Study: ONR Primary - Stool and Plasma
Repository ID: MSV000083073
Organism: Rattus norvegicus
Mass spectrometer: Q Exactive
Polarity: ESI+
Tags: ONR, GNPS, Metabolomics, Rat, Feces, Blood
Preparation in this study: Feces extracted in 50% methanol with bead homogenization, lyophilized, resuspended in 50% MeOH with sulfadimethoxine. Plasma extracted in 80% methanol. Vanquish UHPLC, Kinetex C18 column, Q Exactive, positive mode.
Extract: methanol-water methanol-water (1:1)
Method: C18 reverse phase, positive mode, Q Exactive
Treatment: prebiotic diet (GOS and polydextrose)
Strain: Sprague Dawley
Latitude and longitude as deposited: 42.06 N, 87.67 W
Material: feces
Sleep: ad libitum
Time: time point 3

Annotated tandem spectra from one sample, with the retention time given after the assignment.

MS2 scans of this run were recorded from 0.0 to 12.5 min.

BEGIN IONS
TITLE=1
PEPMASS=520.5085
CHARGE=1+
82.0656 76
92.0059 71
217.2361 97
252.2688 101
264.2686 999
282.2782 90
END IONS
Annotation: [M+H-H2O]+ of Cer 18:1;O2/16:0, C34H67NO3 (rule-based lipid annotation). Double-bond positions are not determined. RT 10.3 min.
Peak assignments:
264.2686 C18H34N+
252.2688 C17H34N+
82.0656 C5H8N+

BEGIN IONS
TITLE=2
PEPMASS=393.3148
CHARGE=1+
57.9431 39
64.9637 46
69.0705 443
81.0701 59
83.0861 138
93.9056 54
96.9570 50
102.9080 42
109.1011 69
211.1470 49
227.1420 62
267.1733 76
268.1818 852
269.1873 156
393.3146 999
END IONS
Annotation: The ion is C28H41O+. Class: Steroids and steroid derivatives. RT 9.6 min.
Candidates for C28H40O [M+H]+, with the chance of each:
0.10 CC(C)C(C)C=CC(C)C1CC=C2C3=C(CCC21C)C1(C)CCC(=O)C=C1CC3 (in silico)
0.90 not listed
Peak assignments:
393.3146 precursor
268.1818 C19H24O+•
109.1011 C8H13+
83.0861 C6H11+
81.0701 C6H9+
69.0705 C5H9+

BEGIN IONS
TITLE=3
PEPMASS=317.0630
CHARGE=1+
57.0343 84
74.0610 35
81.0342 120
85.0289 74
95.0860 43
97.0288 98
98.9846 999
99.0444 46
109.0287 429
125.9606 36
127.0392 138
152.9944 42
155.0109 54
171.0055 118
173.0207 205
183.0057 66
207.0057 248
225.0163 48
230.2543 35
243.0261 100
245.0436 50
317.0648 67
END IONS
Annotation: The ion is C9H18O10P+. RT 7.2 min.
Peak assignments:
317.0648 precursor
243.0261 C6H12O8P+ loss of C3H6O2
225.0163 C6H10O7P+ loss of C3H8O3
207.0057 C6H8O6P+
183.0057 C4H8O6P+
173.0207 C3H10O6P+
171.0055 C3H8O6P+
155.0109 C3H8O5P+
152.9944 C3H6O5P+
127.0392 C6H7O3+
109.0287 C6H5O2+
99.0444 C5H7O2+
98.9846 H4O4P+
97.0288 C5H5O2+
95.0860 C7H11+
85.0289 C4H5O2+
81.0342 C5H5O+
57.0343 C3H5O+

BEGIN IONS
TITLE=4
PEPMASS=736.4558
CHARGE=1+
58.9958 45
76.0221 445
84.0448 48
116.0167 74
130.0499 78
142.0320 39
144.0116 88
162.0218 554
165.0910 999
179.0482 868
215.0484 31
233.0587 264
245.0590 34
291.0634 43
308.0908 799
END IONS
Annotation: The ion is C39H66N3O8S+. RT 8.0 min.
Peak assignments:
308.0908 C10H18N3O6S+
179.0482 C5H11N2O3S+
165.0910 C10H13O2+
162.0218 C5H8NO3S+
144.0116 C5H6NO2S+
130.0499 C5H8NO3+
116.0167 C4H6NOS+
84.0448 C4H6NO+
76.0221 C2H6NS+
58.9958 C2H3S+

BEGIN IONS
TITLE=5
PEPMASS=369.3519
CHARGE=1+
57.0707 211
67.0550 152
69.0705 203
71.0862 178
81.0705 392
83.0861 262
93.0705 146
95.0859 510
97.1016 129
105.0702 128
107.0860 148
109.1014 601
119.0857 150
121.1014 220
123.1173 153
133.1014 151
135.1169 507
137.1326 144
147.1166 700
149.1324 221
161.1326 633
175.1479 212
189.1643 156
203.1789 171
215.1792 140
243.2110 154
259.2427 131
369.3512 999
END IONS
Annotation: The ion is C27H45+. Class: Steroids and steroid derivatives. RT 7.5 min.
Peak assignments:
369.3512 precursor
259.2427 C19H31+
243.2110 C18H27+
215.1792 C16H23+
203.1789 C15H23+
189.1643 C14H21+
175.1479 C13H19+
161.1326 C12H17+
149.1324 C11H17+
147.1166 C11H15+
137.1326 C10H17+
135.1169 C10H15+
133.1014 C10H13+
123.1173 C9H15+
121.1014 C9H13+
119.0857 C9H11+
109.1014 C8H13+
107.0860 C8H11+
105.0702 C8H9+
97.1016 C7H13+
95.0859 C7H11+
93.0705 C7H9+
83.0861 C6H11+
81.0705 C6H9+
71.0862 C5H11+
69.0705 C5H9+
67.0550 C5H7+
57.0707 C4H9+

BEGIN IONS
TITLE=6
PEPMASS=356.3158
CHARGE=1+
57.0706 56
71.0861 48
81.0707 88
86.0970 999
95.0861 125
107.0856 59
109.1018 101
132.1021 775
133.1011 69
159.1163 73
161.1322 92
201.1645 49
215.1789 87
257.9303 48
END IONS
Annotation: Level 2: C21H41NO3 | [M+H]+ | C(=O)(O)C(CC(C)C)NC(=O)CCCCCCCCCCCCCC Chain, branch and double-bond positions are not determined. RT 7.7 min.
Peak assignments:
161.1322 C12H17+
133.1011 C10H13+
132.1021 C6H14NO2+
109.1018 C8H13+
107.0856 C8H11+
95.0861 C7H11+
86.0970 C5H12N+
81.0707 C6H9+
71.0861 C5H11+
57.0706 C4H9+

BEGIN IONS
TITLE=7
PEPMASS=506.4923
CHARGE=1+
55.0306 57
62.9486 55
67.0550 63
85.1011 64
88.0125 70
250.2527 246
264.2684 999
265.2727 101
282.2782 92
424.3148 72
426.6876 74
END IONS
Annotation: Lipid: Cer 18:1;O2/15:0 (C33H65NO3, [M+H-H2O]+). Double-bond positions are not determined. RT 10.1 min.
Peak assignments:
264.2684 C18H34N+
250.2527 C17H32N+
85.1011 C6H13+
67.0550 C5H7+

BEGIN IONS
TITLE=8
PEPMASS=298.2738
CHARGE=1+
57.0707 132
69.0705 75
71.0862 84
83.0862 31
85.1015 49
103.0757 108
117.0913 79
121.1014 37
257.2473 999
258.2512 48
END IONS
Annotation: The ion is C18H36NO2+. RT 8.8 min.
Peak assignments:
257.2473 C16H33O2+ loss of C2H3N
117.0913 C6H13O2+
103.0757 C5H11O2+
85.1015 C6H13+
71.0862 C5H11+
69.0705 C5H9+
57.0707 C4H9+

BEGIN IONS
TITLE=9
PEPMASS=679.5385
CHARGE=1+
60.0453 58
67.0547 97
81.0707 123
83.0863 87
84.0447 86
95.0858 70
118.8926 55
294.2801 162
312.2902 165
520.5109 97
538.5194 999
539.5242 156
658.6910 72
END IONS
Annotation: Ion C36H76N2O7P+, likely [M+H]+ of C36H75N2O7P; structure open. Class: Organic phosphoric acids and derivatives. RT 8.9 min.
Peak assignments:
538.5194 C34H68NO3+
520.5109 C34H66NO2+
312.2902 C19H38NO2+
294.2801 C19H36NO+
95.0858 C7H11+
84.0447 C4H6NO+
83.0863 C6H11+
81.0707 C6H9+
67.0547 C5H7+
60.0453 C2H6NO+

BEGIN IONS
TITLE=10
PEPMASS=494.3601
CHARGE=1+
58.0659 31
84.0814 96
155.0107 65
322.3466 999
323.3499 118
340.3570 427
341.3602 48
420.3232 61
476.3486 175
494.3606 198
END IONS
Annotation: [M+H]+ of LPE O-20:1, C25H52NO6P; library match, given at the level the spectrum supports. The chain is known only by its carbons and double bonds. Class: ether lysophosphatidylethanolamine. RT 7.7 min.
Peak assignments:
494.3606 precursor
420.3232 C22H47NO4P+ loss of C3H6O2
340.3570 C22H46NO+
322.3466 C22H44N+
155.0107 C3H8O5P+

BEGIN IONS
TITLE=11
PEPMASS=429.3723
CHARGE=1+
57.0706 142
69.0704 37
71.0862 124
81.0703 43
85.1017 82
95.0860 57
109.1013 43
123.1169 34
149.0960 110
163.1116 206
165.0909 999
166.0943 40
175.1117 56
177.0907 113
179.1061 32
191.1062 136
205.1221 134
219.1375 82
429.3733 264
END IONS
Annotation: The ion is C29H49O2+. Class: Prenol lipids. RT 9.6 min.
Peak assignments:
429.3733 precursor
219.1375 C14H19O2+
205.1221 C13H17O2+
191.1062 C12H15O2+
177.0907 C11H13O2+
175.1117 C12H15O+
165.0909 C10H13O2+
163.1116 C11H15O+
149.0960 C10H13O+
109.1013 C8H13+
95.0860 C7H11+
85.1017 C6H13+
81.0703 C6H9+
71.0862 C5H11+
57.0706 C4H9+

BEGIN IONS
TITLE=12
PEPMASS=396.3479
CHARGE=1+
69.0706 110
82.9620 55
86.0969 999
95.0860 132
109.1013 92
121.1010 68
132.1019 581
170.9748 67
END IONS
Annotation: Ion C24H46NO3+, likely [M+H]+ of C24H45NO3; structure open. Class: Carboxylic acids and derivatives. RT 8.3 min.
Peak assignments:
132.1019 C6H14NO2+
121.1010 C9H13+
109.1013 C8H13+
95.0860 C7H11+
86.0969 C5H12N+
69.0706 C5H9+

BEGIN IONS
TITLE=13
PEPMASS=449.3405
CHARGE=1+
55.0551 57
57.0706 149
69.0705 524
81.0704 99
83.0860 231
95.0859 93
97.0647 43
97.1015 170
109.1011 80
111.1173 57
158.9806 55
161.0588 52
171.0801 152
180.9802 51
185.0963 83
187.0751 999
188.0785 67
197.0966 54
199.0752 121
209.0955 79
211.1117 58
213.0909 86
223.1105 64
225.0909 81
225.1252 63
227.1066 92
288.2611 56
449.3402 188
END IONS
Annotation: The ion is C31H45O2+. Class: Prenol lipids. RT 9.2 min.
Peak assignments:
449.3402 precursor
227.1066 C15H15O2+
225.0909 C15H13O2+
213.0909 C14H13O2+
211.1117 C15H15O+
209.0955 C15H13O+
199.0752 C13H11O2+
197.0966 C14H13O+
187.0751 C12H11O2+
185.0963 C13H13O+
171.0801 C12H11O+
111.1173 C8H15+
109.1011 C8H13+
97.1015 C7H13+
97.0647 C6H9O+
95.0859 C7H11+
83.0860 C6H11+
81.0704 C6H9+
69.0705 C5H9+
57.0706 C4H9+
55.0551 C4H7+

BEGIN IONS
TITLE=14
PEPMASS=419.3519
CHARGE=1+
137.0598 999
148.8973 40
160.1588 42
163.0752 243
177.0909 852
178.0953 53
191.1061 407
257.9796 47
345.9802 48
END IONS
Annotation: Ion C27H47O3+, likely [M+H]+ of C27H46O3; structure open. Class: Prenol lipids. RT 8.3 min.
Candidates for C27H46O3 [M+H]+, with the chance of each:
0.49 Cc1cc(O)cc2c1OC(C)(CCCC(C)CCCC(C)CCCC(C)CO)CC2
0.51 not listed
Peak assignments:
191.1061 C12H15O2+
177.0909 C11H13O2+
163.0752 C10H11O2+
137.0598 C8H9O2+

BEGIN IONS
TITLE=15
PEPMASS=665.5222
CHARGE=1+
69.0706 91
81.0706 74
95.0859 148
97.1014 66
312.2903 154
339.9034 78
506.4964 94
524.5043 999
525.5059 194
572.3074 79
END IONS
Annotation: Ion C35H74N2O7P+, likely [M+H]+ of C35H73N2O7P; structure open. Class: Organic phosphoric acids and derivatives. RT 8.6 min.
Peak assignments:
524.5043 C33H66NO3+
312.2903 C19H38NO2+
97.1014 C7H13+
95.0859 C7H11+
81.0706 C6H9+
69.0706 C5H9+

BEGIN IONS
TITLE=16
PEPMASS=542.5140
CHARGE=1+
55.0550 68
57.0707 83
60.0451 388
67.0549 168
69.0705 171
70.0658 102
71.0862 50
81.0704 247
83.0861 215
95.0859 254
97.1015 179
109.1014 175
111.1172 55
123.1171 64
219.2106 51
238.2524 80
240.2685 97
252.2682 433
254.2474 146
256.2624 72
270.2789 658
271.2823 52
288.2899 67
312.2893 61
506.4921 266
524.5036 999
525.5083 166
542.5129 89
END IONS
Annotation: Ion C33H68NO4+, likely [M+H]+ of C33H67NO4; structure open. Class: Sphingolipids. RT 9.6 min.
Peak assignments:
542.5129 precursor
524.5036 C33H66NO3+ loss of H2O
312.2893 C19H38NO2+
288.2899 C17H38NO2+
270.2789 C17H36NO+
254.2474 C16H32NO+
252.2682 C17H34N+
240.2685 C16H34N+
238.2524 C16H32N+
219.2106 C16H27+
123.1171 C9H15+
111.1172 C8H15+
109.1014 C8H13+
97.1015 C7H13+
95.0859 C7H11+
83.0861 C6H11+
81.0704 C6H9+
71.0862 C5H11+
70.0658 C4H8N+
69.0705 C5H9+
67.0549 C5H7+
60.0451 C2H6NO+
57.0707 C4H9+
55.0550 C4H7+

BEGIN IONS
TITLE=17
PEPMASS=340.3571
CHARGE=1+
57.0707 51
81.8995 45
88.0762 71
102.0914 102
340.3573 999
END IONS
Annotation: The ion is C22H46NO+. RT 9.5 min.
Candidates, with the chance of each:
0.22 4-octadecylmorpholine, CCCCCCCCCCCCCCCCCCN1CCOCC1 as [M+H]+
0.10 Docosanamide, CCCCCCCCCCCCCCCCCCCCCC(N)=O as [M+H]+
0.08 Stearyldiethanolamine, CCCCCCCCCCCCCCCCCCN(CCO)CCO as [M+H-H2O]+
0.60 not listed
Peak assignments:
340.3573 precursor
102.0914 C5H12NO+
88.0762 C4H10NO+
57.0707 C4H9+

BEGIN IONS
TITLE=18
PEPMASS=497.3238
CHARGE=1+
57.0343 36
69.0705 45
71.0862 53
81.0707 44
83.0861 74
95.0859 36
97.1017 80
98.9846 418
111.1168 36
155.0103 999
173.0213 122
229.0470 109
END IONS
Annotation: Lipid LPG O-18:1 (C24H49O8P, [M+H]+); chains and positions are not fixed. RT 7.5 min.
Peak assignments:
229.0470 C6H14O7P+
173.0213 C3H10O6P+
155.0103 C3H8O5P+
98.9846 H4O4P+
97.1017 C7H13+
83.0861 C6H11+
81.0707 C6H9+
71.0862 C5H11+
69.0705 C5H9+

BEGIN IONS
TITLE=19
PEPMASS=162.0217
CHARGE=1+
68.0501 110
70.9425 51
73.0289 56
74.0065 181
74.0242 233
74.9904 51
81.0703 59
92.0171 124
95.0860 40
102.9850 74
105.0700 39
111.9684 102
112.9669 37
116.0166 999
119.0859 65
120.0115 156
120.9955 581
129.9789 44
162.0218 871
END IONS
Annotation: The ion is C5H8NO3S+. Class: Carboxylic acids and derivatives. RT 7.8 min.
Peak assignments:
162.0218 precursor
120.9955 C3H5O3S+ loss of C2H3N
120.0115 C3H6NO2S+ loss of C2H2O
116.0166 C4H6NOS+ loss of CH2O2
102.9850 C3H3O2S+ loss of C2H5NO
92.0171 C2H6NOS+ loss of C3H2O2
74.9904 C2H3OS+ loss of C3H5NO2
74.0242 C2H4NO2+ loss of C3H4OS
74.0065 C2H4NS+ loss of C3H4O3
73.0289 C3H5O2+ loss of C2H3NOS
68.0501 C4H6N+ loss of CH2O3S

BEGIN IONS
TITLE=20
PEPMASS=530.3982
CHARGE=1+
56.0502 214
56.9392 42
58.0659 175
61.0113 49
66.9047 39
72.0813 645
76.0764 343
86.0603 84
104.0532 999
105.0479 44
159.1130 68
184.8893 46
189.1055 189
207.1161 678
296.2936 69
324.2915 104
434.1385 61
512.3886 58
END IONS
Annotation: Ion C28H56N3O4S+, likely [M+H]+ of C28H55N3O4S; structure open. Class: Carboxylic acids and derivatives. RT 7.4 min.
Peak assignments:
512.3886 C28H54N3O3S+ loss of H2O
207.1161 C8H19N2O2S+
189.1055 C8H17N2OS+
159.1130 C7H15N2O2+
105.0479 C3H9N2S+
104.0532 C4H10NS+
86.0603 C4H8NO+
76.0764 C3H10NO+
72.0813 C4H10N+
61.0113 C2H5S+
58.0659 C3H8N+
56.0502 C3H6N+

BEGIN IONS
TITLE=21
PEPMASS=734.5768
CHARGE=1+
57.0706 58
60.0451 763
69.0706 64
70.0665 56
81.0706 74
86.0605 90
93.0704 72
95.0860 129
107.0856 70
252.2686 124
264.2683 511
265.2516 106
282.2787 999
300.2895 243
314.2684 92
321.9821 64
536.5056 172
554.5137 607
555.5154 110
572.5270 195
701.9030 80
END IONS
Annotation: Ion C40H80NO10+, likely [M+H]+ of C40H79NO10; structure open. RT 9.2 min.
Peak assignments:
572.5270 C34H70NO5+
554.5137 C34H68NO4+
536.5056 C34H66NO3+
300.2895 C18H38NO2+
282.2787 C18H36NO+
264.2683 C18H34N+
252.2686 C17H34N+
107.0856 C8H11+
95.0860 C7H11+
93.0704 C7H9+
86.0605 C4H8NO+
81.0706 C6H9+
69.0706 C5H9+
60.0451 C2H6NO+
57.0706 C4H9+
